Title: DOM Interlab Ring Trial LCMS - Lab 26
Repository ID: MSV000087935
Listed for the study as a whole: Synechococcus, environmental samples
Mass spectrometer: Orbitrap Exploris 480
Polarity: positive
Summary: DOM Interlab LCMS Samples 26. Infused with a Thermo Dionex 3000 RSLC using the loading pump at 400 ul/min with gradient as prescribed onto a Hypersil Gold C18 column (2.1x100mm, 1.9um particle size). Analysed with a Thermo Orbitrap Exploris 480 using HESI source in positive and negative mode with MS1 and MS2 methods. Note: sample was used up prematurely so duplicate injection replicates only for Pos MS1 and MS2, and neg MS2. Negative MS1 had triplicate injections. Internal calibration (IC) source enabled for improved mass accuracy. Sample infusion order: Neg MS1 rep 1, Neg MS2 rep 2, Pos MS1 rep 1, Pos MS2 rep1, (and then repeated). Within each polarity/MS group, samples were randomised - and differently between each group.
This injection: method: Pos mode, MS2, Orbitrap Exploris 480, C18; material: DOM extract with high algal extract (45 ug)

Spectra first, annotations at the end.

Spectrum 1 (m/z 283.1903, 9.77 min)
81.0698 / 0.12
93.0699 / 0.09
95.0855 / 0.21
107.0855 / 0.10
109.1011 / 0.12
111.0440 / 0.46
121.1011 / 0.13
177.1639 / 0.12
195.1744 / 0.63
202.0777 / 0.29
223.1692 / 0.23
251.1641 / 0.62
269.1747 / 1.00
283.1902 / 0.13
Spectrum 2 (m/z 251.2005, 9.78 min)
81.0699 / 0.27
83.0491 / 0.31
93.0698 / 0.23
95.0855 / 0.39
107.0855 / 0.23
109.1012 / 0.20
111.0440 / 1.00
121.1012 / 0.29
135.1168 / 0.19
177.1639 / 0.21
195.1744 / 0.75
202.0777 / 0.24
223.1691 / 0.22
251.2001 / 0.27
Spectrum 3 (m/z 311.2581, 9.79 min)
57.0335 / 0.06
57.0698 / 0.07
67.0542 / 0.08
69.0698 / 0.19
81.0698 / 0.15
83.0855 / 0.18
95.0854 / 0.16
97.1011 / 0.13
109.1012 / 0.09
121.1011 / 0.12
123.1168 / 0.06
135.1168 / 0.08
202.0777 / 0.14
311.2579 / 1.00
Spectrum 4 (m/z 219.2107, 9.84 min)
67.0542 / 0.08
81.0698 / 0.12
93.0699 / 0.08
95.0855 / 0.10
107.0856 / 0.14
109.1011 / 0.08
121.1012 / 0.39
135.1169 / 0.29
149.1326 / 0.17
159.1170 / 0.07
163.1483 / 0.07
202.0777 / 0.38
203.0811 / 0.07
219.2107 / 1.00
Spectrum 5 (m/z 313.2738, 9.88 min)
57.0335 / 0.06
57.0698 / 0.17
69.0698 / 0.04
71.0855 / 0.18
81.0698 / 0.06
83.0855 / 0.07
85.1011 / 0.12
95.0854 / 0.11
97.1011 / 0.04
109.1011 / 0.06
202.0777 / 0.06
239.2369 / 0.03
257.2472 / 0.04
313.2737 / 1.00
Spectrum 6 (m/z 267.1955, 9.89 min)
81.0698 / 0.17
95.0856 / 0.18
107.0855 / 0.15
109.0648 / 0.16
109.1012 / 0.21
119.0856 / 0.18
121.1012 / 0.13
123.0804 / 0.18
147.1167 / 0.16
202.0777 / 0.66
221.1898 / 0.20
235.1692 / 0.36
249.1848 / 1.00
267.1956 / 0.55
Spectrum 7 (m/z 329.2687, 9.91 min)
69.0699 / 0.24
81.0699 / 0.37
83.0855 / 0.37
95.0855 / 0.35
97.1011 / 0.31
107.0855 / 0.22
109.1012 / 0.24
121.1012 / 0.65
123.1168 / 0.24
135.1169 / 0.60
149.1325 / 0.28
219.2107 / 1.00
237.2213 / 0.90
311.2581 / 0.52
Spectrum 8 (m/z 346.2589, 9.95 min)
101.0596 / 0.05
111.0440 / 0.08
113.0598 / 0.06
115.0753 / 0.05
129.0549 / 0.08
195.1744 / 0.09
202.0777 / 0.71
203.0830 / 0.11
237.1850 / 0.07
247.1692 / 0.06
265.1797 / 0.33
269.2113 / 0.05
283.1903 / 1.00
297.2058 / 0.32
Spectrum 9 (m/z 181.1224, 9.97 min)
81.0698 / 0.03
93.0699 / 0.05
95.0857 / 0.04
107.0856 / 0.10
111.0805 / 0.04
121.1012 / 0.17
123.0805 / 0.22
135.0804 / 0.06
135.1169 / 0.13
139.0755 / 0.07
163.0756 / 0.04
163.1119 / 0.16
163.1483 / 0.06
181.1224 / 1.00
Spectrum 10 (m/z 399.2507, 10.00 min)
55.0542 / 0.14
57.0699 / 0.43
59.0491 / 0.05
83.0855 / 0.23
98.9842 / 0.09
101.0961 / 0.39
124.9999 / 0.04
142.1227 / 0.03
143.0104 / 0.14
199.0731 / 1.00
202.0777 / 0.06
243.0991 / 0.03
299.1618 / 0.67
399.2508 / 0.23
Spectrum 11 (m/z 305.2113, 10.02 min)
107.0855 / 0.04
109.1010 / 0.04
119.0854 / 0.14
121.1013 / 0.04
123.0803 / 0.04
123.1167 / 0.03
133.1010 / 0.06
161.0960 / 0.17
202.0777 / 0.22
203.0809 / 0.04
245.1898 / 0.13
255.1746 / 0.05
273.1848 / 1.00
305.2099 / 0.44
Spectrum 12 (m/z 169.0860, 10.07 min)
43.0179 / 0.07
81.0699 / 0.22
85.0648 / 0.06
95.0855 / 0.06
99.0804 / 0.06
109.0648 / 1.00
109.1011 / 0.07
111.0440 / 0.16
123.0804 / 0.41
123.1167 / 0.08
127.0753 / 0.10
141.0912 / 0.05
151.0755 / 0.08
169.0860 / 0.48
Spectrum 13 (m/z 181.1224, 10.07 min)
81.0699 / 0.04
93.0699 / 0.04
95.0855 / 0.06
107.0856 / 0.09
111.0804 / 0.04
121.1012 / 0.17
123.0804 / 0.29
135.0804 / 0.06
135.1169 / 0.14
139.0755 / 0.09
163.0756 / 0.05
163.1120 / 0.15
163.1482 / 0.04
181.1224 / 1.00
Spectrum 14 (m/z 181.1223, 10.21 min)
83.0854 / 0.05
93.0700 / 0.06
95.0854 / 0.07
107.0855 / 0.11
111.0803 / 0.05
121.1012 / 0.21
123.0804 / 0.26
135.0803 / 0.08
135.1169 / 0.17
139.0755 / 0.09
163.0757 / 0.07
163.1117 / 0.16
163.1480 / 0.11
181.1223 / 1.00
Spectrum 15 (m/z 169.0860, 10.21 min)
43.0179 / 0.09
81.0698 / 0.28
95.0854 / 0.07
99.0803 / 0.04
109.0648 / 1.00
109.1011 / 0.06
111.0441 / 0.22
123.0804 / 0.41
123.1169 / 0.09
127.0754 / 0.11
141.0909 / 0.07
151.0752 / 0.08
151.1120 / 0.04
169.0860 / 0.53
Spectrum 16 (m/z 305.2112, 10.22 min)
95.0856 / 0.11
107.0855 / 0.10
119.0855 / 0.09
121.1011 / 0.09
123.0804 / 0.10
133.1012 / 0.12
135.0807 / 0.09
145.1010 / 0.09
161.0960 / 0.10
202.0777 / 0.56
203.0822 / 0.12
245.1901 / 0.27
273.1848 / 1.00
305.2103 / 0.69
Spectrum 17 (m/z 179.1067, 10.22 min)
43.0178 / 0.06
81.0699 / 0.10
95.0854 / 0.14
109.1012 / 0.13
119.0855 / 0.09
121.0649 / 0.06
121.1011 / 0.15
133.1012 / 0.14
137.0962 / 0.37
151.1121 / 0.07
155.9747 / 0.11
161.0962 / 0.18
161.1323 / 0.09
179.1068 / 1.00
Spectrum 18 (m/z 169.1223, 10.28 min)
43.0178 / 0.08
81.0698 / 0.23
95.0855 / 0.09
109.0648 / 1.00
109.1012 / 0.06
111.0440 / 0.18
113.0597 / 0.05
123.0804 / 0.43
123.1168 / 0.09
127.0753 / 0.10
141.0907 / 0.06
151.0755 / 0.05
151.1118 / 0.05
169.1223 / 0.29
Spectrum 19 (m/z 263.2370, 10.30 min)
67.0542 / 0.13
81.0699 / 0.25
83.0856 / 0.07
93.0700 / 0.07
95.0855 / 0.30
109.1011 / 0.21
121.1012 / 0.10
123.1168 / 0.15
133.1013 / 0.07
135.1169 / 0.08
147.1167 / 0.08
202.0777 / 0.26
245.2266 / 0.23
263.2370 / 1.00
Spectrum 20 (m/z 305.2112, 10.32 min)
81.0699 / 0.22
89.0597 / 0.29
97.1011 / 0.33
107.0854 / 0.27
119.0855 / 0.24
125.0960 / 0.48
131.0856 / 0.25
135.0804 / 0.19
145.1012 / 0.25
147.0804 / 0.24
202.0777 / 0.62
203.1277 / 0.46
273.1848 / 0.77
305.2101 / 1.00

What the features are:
1 (283.1903): The ion is C16H27O4+.
Peak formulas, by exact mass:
m/z 81.0698 C6H9+
m/z 93.0699 C7H9+ (loss of C9H18O4)
m/z 95.0855 C7H11+ (loss of C9H16O4)
m/z 107.0855 C8H11+ (loss of C8H16O4)
m/z 109.1011 C8H13+ (loss of C8H14O4)
m/z 111.0440 C6H7O2+ (loss of C10H20O2)
m/z 177.1639 C13H21+ (loss of C3H6O4)
m/z 195.1744 C13H23O+ (loss of C3H4O3)
m/z 223.1692 C14H23O2+ (loss of C2H4O2)
m/z 251.1641 C15H23O3+ (loss of CH4O)
m/z 269.1747 C15H25O4+ (loss of CH2)
m/z 283.1902 C16H27O4+ (precursor)
2 (251.2005): The ion is C16H27O2+.
Peak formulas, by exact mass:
m/z 81.0699 C6H9+ (loss of C10H18O2)
m/z 83.0491 C5H7O+ (loss of C11H20O)
m/z 93.0698 C7H9+ (loss of C9H18O2)
m/z 95.0855 C7H11+ (loss of C9H16O2)
m/z 107.0855 C8H11+ (loss of C8H16O2)
m/z 109.1012 C8H13+ (loss of C8H14O2)
m/z 111.0440 C6H7O2+ (loss of C10H20)
m/z 135.1168 C10H15+ (loss of C6H12O2)
m/z 177.1639 C13H21+ (loss of C3H6O2)
m/z 195.1744 C13H23O+ (loss of C3H4O)
m/z 223.1691 C14H23O2+ (loss of C2H4)
m/z 251.2001 C16H27O2+ (precursor)
3 (311.2581): The ion is C19H35O3+. Likely class: Glycerolipids. May be an in-source fragment.
Peak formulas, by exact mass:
m/z 57.0335 C3H5O+
m/z 57.0698 C4H9+
m/z 67.0542 C5H7+
m/z 69.0698 C5H9+
m/z 81.0698 C6H9+
m/z 83.0855 C6H11+
m/z 95.0854 C7H11+
m/z 97.1011 C7H13+
m/z 109.1012 C8H13+
m/z 123.1168 C9H15+ (loss of C10H20O3)
m/z 135.1168 C10H15+ (loss of C9H20O3)
m/z 311.2579 C19H35O3+ (precursor)
4 (219.2107): The ion is C16H27+. May be an in-source fragment.
Peak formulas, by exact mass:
m/z 67.0542 C5H7+ (loss of C11H20)
m/z 81.0698 C6H9+ (loss of C10H18)
m/z 93.0699 C7H9+ (loss of C9H18)
m/z 95.0855 C7H11+ (loss of C9H16)
m/z 107.0856 C8H11+ (loss of C8H16)
m/z 109.1011 C8H13+ (loss of C8H14)
m/z 135.1169 C10H15+ (loss of C6H12)
m/z 149.1326 C11H17+ (loss of C5H10)
m/z 163.1483 C12H19+ (loss of C4H8)
m/z 219.2107 C16H27+ (precursor)
5 (313.2738): The ion is C19H37O3+. Likely class: Glycerolipids.
Peak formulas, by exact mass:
m/z 57.0335 C3H5O+
m/z 57.0698 C4H9+
m/z 69.0698 C5H9+
m/z 71.0855 C5H11+
m/z 81.0698 C6H9+
m/z 83.0855 C6H11+
m/z 85.1011 C6H13+
m/z 95.0854 C7H11+
m/z 97.1011 C7H13+
m/z 109.1011 C8H13+
m/z 239.2369 C16H31O+ (loss of C3H6O2)
m/z 257.2472 C16H33O2+ (loss of C3H4O)
m/z 313.2737 C19H37O3+ (precursor)
6 (267.1955): The ion is C16H27O3+.
Peak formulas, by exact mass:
m/z 81.0698 C6H9+ (loss of C10H18O3)
m/z 95.0856 C7H11+ (loss of C9H16O3)
m/z 107.0855 C8H11+ (loss of C8H16O3)
m/z 109.0648 C7H9O+ (loss of C9H18O2)
m/z 109.1012 C8H13+ (loss of C8H14O3)
m/z 119.0856 C9H11+ (loss of C7H16O3)
m/z 147.1167 C11H15+ (loss of C5H12O3)
m/z 221.1898 C15H25O+ (loss of CH2O2)
m/z 235.1692 C15H23O2+ (loss of CH4O)
m/z 249.1848 C16H25O2+ (loss of H2O)
m/z 267.1956 C16H27O3+ (precursor)
Ranked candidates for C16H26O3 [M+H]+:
COC(=O)C=C(C)CCC=C(C)CCC1OC1(C)C, p=0.08
other, p=0.92
7 (329.2687): Likely formula C19H36O4 ([M+H]+, ion C19H37O4+). Likely class: Glycerolipids.
Peak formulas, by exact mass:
m/z 69.0699 C5H9+
m/z 81.0699 C6H9+
m/z 83.0855 C6H11+
m/z 95.0855 C7H11+
m/z 97.1011 C7H13+
m/z 107.0855 C8H11+
m/z 109.1012 C8H13+
m/z 123.1168 C9H15+
m/z 135.1169 C10H15+ (loss of C9H22O4)
m/z 149.1325 C11H17+ (loss of C8H20O4)
m/z 219.2107 C16H27+ (loss of C3H10O4)
m/z 237.2213 C16H29O+ (loss of C3H8O3)
m/z 311.2581 C19H35O3+ (loss of H2O)
8 (346.2589): Likely formula C18H32O5 ([M+NH4]+, ion C18H36NO5+).
Peak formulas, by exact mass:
m/z 101.0596 C5H9O2+
m/z 111.0440 C6H7O2+
m/z 113.0598 C6H9O2+
m/z 115.0753 C6H11O2+
m/z 129.0549 C6H9O3+
m/z 195.1744 C13H23O+ (loss of C5H13NO4)
m/z 237.1850 C15H25O2+ (loss of C3H11NO3)
m/z 247.1692 C16H23O2+ (loss of C2H13NO3)
m/z 265.1797 C16H25O3+ (loss of C2H11NO2)
m/z 269.2113 C16H29O3+ (loss of C2H7NO2)
m/z 283.1903 C16H27O4+ (loss of C2H9NO)
m/z 297.2058 C17H29O4+ (loss of CH7NO)
9 (181.1224): The ion is C11H17O2+.
Peak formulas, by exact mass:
m/z 81.0698 C6H9+ (loss of C5H8O2)
m/z 93.0699 C7H9+ (loss of C4H8O2)
m/z 95.0857 C7H11+ (loss of C4H6O2)
m/z 107.0856 C8H11+ (loss of C3H6O2)
m/z 111.0805 C7H11O+ (loss of C4H6O)
m/z 135.0804 C9H11O+ (loss of C2H6O)
m/z 135.1169 C10H15+ (loss of CH2O2)
m/z 139.0755 C8H11O2+ (loss of C3H6)
m/z 163.1119 C11H15O+ (loss of H2O)
m/z 181.1224 C11H17O2+ (precursor)
10 (399.2507): Tri(butoxyethyl)phosphate, CCCCOCCOP(=O)(OCCOCCCC)OCCOCCCC; C18H39O7P, [M+H]+. No standard was run. Likely class: Organic phosphoric acids and derivatives.
Peak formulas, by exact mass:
m/z 55.0542 C4H7+
m/z 57.0699 C4H9+ (piece *CCCC)
m/z 59.0491 C3H7O+
m/z 83.0855 C6H11+
m/z 98.9842 H4O4P+
m/z 101.0961 C6H13O+ (piece *CCOCCCC)
m/z 124.9999 C2H6O4P+
m/z 143.0104 C2H8O5P+
m/z 199.0731 C6H16O5P+
m/z 299.1618 C12H28O6P+ (piece *OP(=O)(OCCOCCCC)OCCOCCCC)
m/z 399.2508 C18H40O7P+ (precursor)
Ranked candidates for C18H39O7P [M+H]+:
Tri(butoxyethyl)phosphate, CCCCOCCOP(=O)(OCCOCCCC)OCCOCCCC, p=0.97
other, p=0.03
11 (305.2113): The ion is C19H29O3+.
Peak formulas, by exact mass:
m/z 119.0854 C9H11+ (loss of C10H18O3)
m/z 133.1010 C10H13+ (loss of C9H16O3)
m/z 161.0960 C11H13O+ (loss of C8H16O2)
m/z 245.1898 C17H25O+ (loss of C2H4O2)
m/z 255.1746 C18H23O+ (loss of CH6O2)
m/z 273.1848 C18H25O2+ (loss of CH4O)
m/z 305.2099 C19H29O3+ (precursor)
12 (169.0860): The ion is C9H13O3+.
Peak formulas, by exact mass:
m/z 43.0179 C2H3O+ (loss of C7H10O2)
m/z 81.0699 C6H9+ (loss of C3H4O3)
m/z 85.0648 C5H9O+ (loss of C4H4O2)
m/z 95.0855 C7H11+ (loss of C2H2O3)
m/z 99.0804 C6H11O+ (loss of C3H2O2)
m/z 109.0648 C7H9O+ (loss of C2H4O2)
m/z 111.0440 C6H7O2+ (loss of C3H6O)
m/z 127.0753 C7H11O2+ (loss of C2H2O)
m/z 141.0912 C8H13O2+ (loss of CO)
m/z 151.0755 C9H11O2+ (loss of H2O)
m/z 169.0860 C9H13O3+ (precursor)
Ranked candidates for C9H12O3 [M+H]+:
3-methyl-2-(3-oxobutyl)-2H-furan-5-one, CC(=O)CCC1OC(=O)C=C1C, p=0.09
Epoxyoxophorone, CC1(C)CC(=O)C2OC2(C)C1=O, p=0.04
2-(3-oxobutyl)cyclopentane-1,3-dione, CC(=O)CCC1C(=O)CCC1=O, p=0.03
CC(=O)CCC1=C(C)COC1=O (in silico), p=0.03
other, p=0.81
13 (181.1224): The ion is C11H17O2+.
Peak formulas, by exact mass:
m/z 81.0699 C6H9+ (loss of C5H8O2)
m/z 93.0699 C7H9+ (loss of C4H8O2)
m/z 95.0855 C7H11+ (loss of C4H6O2)
m/z 107.0856 C8H11+ (loss of C3H6O2)
m/z 111.0804 C7H11O+ (loss of C4H6O)
m/z 135.0804 C9H11O+ (loss of C2H6O)
m/z 135.1169 C10H15+ (loss of CH2O2)
m/z 139.0755 C8H11O2+ (loss of C3H6)
m/z 163.1120 C11H15O+ (loss of H2O)
m/z 181.1224 C11H17O2+ (precursor)
14 (181.1223): The ion is C11H17O2+.
Peak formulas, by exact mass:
m/z 83.0854 C6H11+ (loss of C5H6O2)
m/z 93.0700 C7H9+ (loss of C4H8O2)
m/z 95.0854 C7H11+ (loss of C4H6O2)
m/z 107.0855 C8H11+ (loss of C3H6O2)
m/z 111.0803 C7H11O+ (loss of C4H6O)
m/z 135.0803 C9H11O+ (loss of C2H6O)
m/z 135.1169 C10H15+ (loss of CH2O2)
m/z 139.0755 C8H11O2+ (loss of C3H6)
m/z 163.1117 C11H15O+ (loss of H2O)
m/z 181.1223 C11H17O2+ (precursor)
Ranked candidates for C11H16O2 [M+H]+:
Dihydroactinidiolide, CC1(C)CCCC2(C)OC(=O)C=C12, p=0.12
CC1=C(C)C2(C)CC(=O)OC2(C)C1, p=0.04
other, p=0.84
15 (169.0860): The ion is C9H13O3+.
Peak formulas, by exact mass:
m/z 43.0179 C2H3O+ (loss of C7H10O2)
m/z 81.0698 C6H9+ (loss of C3H4O3)
m/z 95.0854 C7H11+ (loss of C2H2O3)
m/z 99.0803 C6H11O+ (loss of C3H2O2)
m/z 109.0648 C7H9O+ (loss of C2H4O2)
m/z 111.0441 C6H7O2+ (loss of C3H6O)
m/z 127.0754 C7H11O2+ (loss of C2H2O)
m/z 141.0909 C8H13O2+ (loss of CO)
m/z 151.0752 C9H11O2+ (loss of H2O)
m/z 169.0860 C9H13O3+ (precursor)
Ranked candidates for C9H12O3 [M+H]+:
3-methyl-2-(3-oxobutyl)-2H-furan-5-one, CC(=O)CCC1OC(=O)C=C1C, p=0.09
Epoxyoxophorone, CC1(C)CC(=O)C2OC2(C)C1=O, p=0.04
2-(3-oxobutyl)cyclopentane-1,3-dione, CC(=O)CCC1C(=O)CCC1=O, p=0.03
CC(=O)CCC1=C(C)COC1=O (in silico), p=0.03
other, p=0.81
16 (305.2112): The ion is C19H29O3+.
Peak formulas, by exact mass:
m/z 95.0856 C7H11+
m/z 107.0855 C8H11+ (loss of C11H18O3)
m/z 119.0855 C9H11+ (loss of C10H18O3)
m/z 133.1012 C10H13+ (loss of C9H16O3)
m/z 135.0807 C9H11O+ (loss of C10H18O2)
m/z 145.1010 C11H13+ (loss of C8H16O3)
m/z 161.0960 C11H13O+ (loss of C8H16O2)
m/z 245.1901 C17H25O+ (loss of C2H4O2)
m/z 273.1848 C18H25O2+ (loss of CH4O)
m/z 305.2103 C19H29O3+ (precursor)
17 (179.1067): Likely formula C11H14O2 ([M+H]+, ion C11H15O2+). Likely class: Organooxygen compounds.
Peak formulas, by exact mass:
m/z 43.0178 C2H3O+ (loss of C9H12O)
m/z 81.0699 C6H9+ (loss of C5H6O2)
m/z 95.0854 C7H11+ (loss of C4H4O2)
m/z 109.1012 C8H13+ (loss of C3H2O2)
m/z 119.0855 C9H11+ (loss of C2H4O2)
m/z 121.0649 C8H9O+ (loss of C3H6O)
m/z 133.1012 C10H13+ (loss of CH2O2)
m/z 137.0962 C9H13O+ (loss of C2H2O)
m/z 151.1121 C10H15O+ (loss of CO)
m/z 161.0962 C11H13O+ (loss of H2O)
m/z 179.1068 C11H15O2+ (precursor)
Ranked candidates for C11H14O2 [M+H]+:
3-acetyl-2,4,4-trimethylcyclohexa-2,5-dien-1-one, CC(=O)C1=C(C)C(=O)C=CC1(C)C, p=0.16
2,6-dimethyl-6-(2-oxopropyl)cyclohexa-2,4-dien-1-one, CC(=O)CC1(C)C=CC=C(C)C1=O, p=0.10
5-acetyl-4,6,6-trimethylcyclohexa-2,4-dien-1-one, CC(=O)C1=C(C)C=CC(=O)C1(C)C, p=0.07
other, p=0.67
18 (169.1223): The ion is C10H17O2+.
Peak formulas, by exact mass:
m/z 43.0178 C2H3O+ (loss of C8H14O)
m/z 81.0698 C6H9+ (loss of C4H8O2)
m/z 95.0855 C7H11+ (loss of C3H6O2)
m/z 109.0648 C7H9O+ (loss of C3H8O)
m/z 109.1012 C8H13+ (loss of C2H4O2)
m/z 111.0440 C6H7O2+ (loss of C4H10)
m/z 113.0597 C6H9O2+ (loss of C4H8)
m/z 123.1168 C9H15+ (loss of CH2O2)
m/z 127.0753 C7H11O2+ (loss of C3H6)
m/z 141.0907 C8H13O2+ (loss of C2H4)
m/z 151.1118 C10H15O+ (loss of H2O)
m/z 169.1223 C10H17O2+ (precursor)
19 (263.2370): The ion is C18H31O+.
Peak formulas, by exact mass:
m/z 67.0542 C5H7+ (loss of C13H24O)
m/z 81.0699 C6H9+ (loss of C12H22O)
m/z 83.0856 C6H11+ (loss of C12H20O)
m/z 93.0700 C7H9+ (loss of C11H22O)
m/z 95.0855 C7H11+ (loss of C11H20O)
m/z 109.1011 C8H13+ (loss of C10H18O)
m/z 123.1168 C9H15+ (loss of C9H16O)
m/z 133.1013 C10H13+ (loss of C8H18O)
m/z 135.1169 C10H15+ (loss of C8H16O)
m/z 147.1167 C11H15+ (loss of C7H16O)
m/z 245.2266 C18H29+ (loss of H2O)
m/z 263.2370 C18H31O+ (precursor)
20 (305.2112): The ion is C19H29O3+.
Peak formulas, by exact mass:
m/z 81.0699 C6H9+
m/z 97.1011 C7H13+
m/z 107.0854 C8H11+ (loss of C11H18O3)
m/z 119.0855 C9H11+ (loss of C10H18O3)
m/z 125.0960 C8H13O+ (loss of C11H16O2)
m/z 131.0856 C10H11+ (loss of C9H18O3)
m/z 135.0804 C9H11O+ (loss of C10H18O2)
m/z 145.1012 C11H13+ (loss of C8H16O3)
m/z 147.0804 C10H11O+ (loss of C9H18O2)
m/z 273.1848 C18H25O2+ (loss of CH4O)
m/z 305.2101 C19H29O3+ (precursor)
